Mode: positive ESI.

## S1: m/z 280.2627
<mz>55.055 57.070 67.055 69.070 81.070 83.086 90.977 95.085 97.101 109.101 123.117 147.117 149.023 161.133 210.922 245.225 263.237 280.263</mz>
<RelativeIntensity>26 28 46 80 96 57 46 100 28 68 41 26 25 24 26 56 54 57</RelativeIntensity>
<ion>"C4H7+" "C4H9+" "C5H7+" "C5H9+" "C6H9+ (C12H25NO lost)" "C6H11+ (C12H23NO lost)" "" "C7H11+ (C11H23NO lost)" "C7H13+ (C11H21NO lost)" "C8H13+ (C10H21NO lost)" "C9H15+ (C9H19NO lost)" "C11H15+ (C7H19NO lost)" "" "" "" "" "C18H31O+ (NH3 lost)" "C18H34NO+ precursor"</ion>
What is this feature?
The ion is C18H34NO+. Class: Fatty Acyls. Estimated probability 1.00. It comes off at 8.7 min.

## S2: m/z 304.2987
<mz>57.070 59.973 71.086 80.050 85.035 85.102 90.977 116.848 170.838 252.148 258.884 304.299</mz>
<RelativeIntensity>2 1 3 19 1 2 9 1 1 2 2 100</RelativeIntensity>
<ion>"C4H9+" "" "C5H11+" "C5H6N+" "" "C6H13+" "" "" "" "" "" "C21H38N+ precursor"</ion>
Identity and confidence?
Cetylpyridinium, CCCCCCCCCCCCCCCC[n+]1ccccc1 or a close isomer (C21H38N, [M]+). Estimated probability 0.91. It comes off at 8.9 min.
Possible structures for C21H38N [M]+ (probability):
- Cetylpyridinium, CCCCCCCCCCCCCCCC[n+]1ccccc1 0.91
- none of these 0.09

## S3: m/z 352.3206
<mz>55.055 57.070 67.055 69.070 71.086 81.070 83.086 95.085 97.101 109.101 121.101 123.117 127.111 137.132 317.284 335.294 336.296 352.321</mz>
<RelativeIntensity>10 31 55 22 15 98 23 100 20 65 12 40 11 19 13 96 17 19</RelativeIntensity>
<ion>"C4H7+" "C4H9+" "C5H7+" "C5H9+" "C5H11+" "C6H9+" "C6H11+" "C7H11+" "C7H13+" "C8H13+" "C9H13+" "C9H15+" "C8H15O+" "C10H17+" "C22H37O+ (H2O + NH3 lost)" "C22H39O2+ (NH3 lost)" "" "C22H42NO2+ precursor"</ion>
Annotation?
The ion is C22H42NO2+. Class: Fatty Acyls. Estimated probability 1.00. It comes off at 9.0 min.

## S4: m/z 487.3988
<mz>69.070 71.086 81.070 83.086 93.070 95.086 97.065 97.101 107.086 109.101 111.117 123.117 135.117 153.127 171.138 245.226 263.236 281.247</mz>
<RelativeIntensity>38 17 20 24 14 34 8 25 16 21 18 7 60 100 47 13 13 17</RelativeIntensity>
<ion>"C5H9+" "C5H11+" "C6H9+" "C6H11+" "C7H9+" "C7H11+" "C6H9O+" "C7H13+" "C8H11+" "C8H13+" "C8H15+" "C9H15+" "C10H15+" "C10H17O+" "C10H19O2+" "C18H29+" "C18H31O+" "C18H33O2+"</ion>
Annotation?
Ion C28H55O6+, likely [M+H]+ of C28H54O6; structure open. Class: Fatty Acyls. Estimated probability 0.98. It comes off at 9.0 min.
Possible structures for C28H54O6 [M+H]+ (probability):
- CCCCCCCCC(O)C(CCCCCCCC(=O)O)OC(=O)CC(C)CCCC(C)(C)O 0.30
- CCCCCCCCC(OC(=O)CC(C)CCCC(C)(C)O)C(O)CCCCCCCC(=O)O 0.06
- none of these 0.64

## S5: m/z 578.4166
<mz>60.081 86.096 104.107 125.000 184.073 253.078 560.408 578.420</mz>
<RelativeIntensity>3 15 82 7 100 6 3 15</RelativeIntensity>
<ion>"" "C5H12N+" "C5H14NO+" "C2H6O4P+" "C5H15NO4P+" "" "" "C30H61NO7P+ precursor"</ion>
Which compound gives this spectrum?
lysophosphatidylcholine; LPC 22:1; C30H60NO7P; [M+H]+. The chain is known only by its carbons and double bonds. It comes off at 8.9 min.

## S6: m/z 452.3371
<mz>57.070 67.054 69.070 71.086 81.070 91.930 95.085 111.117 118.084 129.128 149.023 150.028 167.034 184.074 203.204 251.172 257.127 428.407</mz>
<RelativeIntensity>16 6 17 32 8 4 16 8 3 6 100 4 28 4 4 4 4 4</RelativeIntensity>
<ion>"C4H9+" "C5H7+" "C5H9+" "C5H11+" "C6H9+" "" "C7H11+" "C8H15+" "" "C8H17O+" "C8H5O3+" "" "C8H7O4+" "" "" "" "" ""</ion>
Identity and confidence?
Ion C26H46NO5+, likely [M+NH4]+ of C26H42O5; structure open. Class: Benzene and substituted derivatives. Estimated probability 0.95. It comes off at 8.9 min.

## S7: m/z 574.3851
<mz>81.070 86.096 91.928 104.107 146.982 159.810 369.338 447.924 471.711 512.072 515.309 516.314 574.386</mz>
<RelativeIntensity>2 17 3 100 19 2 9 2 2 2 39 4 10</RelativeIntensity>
<ion>"" "C5H12N+" "" "C5H14NO+" "C2H5NaO4P+" "" "" "" "" "" "C25H49NaO7P+ (C3H9N lost)" "" "C28H58NNaO7P+ precursor"</ion>
What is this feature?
Ion C28H58NNaO7P+, likely [M+Na]+ of C28H58NO7P; structure open. Estimated probability 0.99. It comes off at 8.8 min.

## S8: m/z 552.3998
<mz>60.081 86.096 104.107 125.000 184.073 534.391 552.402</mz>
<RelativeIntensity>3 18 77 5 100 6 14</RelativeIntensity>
<ion>"" "C5H12N+" "C5H14NO+" "C2H6O4P+" "C5H15NO4P+" "C28H57NO6P+ (H2O lost)" "C28H59NO7P+ precursor"</ion>
Identity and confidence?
lysophosphatidylcholine; LPC 20:0; C28H58NO7P; [M+H]+. The spectrum gives chain length, not branching or attachment site. It comes off at 8.8 min.

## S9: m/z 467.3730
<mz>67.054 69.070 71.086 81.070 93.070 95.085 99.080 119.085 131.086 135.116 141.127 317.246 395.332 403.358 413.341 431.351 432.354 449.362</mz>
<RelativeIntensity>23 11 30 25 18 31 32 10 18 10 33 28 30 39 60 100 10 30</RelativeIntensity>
<ion>"C5H7+" "C5H9+" "C5H11+" "C6H9+" "C7H9+" "C7H11+" "C6H11O+" "C9H11+" "C10H11+" "C10H15+" "C9H17O+" "" "C28H43O+ (H8O4 lost)" "C27H47O2+ (CH2O2 + H2O lost)" "C28H45O2+ (3 H2O lost)" "C28H47O3+ (2 H2O lost)" "" "C28H49O4+ (H2O lost)"</ion>
Best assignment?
Ion formula probably C28H51O5+. Estimated probability 0.80. It comes off at 9.0 min.

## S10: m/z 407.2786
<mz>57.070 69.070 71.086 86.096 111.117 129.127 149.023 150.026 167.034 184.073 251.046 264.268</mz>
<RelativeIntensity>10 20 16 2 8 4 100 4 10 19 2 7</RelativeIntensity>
<ion>"C4H9+" "C5H9+" "C5H11+" "" "C8H15+" "" "C8H5O3+" "" "C8H7O4+" "C9H12O4+•" "" ""</ion>
Which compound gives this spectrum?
Ion C24H39O5+, likely [M+H]+ of C24H38O5; structure open. Class: Benzene and substituted derivatives. Estimated probability 0.96. It comes off at 8.9 min.

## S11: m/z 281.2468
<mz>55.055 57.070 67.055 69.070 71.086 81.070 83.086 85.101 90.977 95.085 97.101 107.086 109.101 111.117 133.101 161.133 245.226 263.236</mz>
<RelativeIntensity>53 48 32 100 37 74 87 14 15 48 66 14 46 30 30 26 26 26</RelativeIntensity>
<ion>"C4H7+" "C4H9+" "C5H7+" "C5H9+" "C5H11+" "C6H9+" "C6H11+ (C12H22O2 lost)" "C6H13+ (C12H20O2 lost)" "" "C7H11+ (C11H22O2 lost)" "C7H13+ (C11H20O2 lost)" "C8H11+ (C10H22O2 lost)" "C8H13+ (C10H20O2 lost)" "C8H15+ (C10H18O2 lost)" "C10H13+ (C8H20O2 lost)" "" "C18H29+ (2 H2O lost)" "C18H31O+ (H2O lost)"</ion>
Which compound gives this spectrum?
The ion is C18H33O2+. Class: Fatty Acyls. Estimated probability 1.00. It comes off at 8.9 min.

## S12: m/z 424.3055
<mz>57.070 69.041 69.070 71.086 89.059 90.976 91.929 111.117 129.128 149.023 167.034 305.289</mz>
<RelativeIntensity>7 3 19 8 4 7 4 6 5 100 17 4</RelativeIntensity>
<ion>"C4H9+" "" "C5H9+" "C5H11+" "" "" "" "C8H15+" "C8H17O+" "C8H5O3+" "C8H7O4+" ""</ion>
Identity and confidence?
Ion C24H42NO5+, likely [M+NH4]+ of C24H38O5; structure open. Class: Benzene and substituted derivatives. Estimated probability 0.98. It comes off at 9.0 min.

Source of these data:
Organism or sample type: Homo sapiens
Mass spectrometer: Q Exactive
Preparation in this study: 80% ethanol extraction of NIST SRM 1950 serum; UHPLC on Phenomenex Luna 1.6 um C18 Polar column coupled to Q Exactive Orbitrap.
This injection: extract: 80% ethanol; material: serum (NIST SRM 1950); method: C18 Polar column, Q Exactive, LC-MS/MS; dose: dilution factor 1
Study: NIST 1950 Serum SRM serial dilution analyzed with Feature Based Molecular Networking
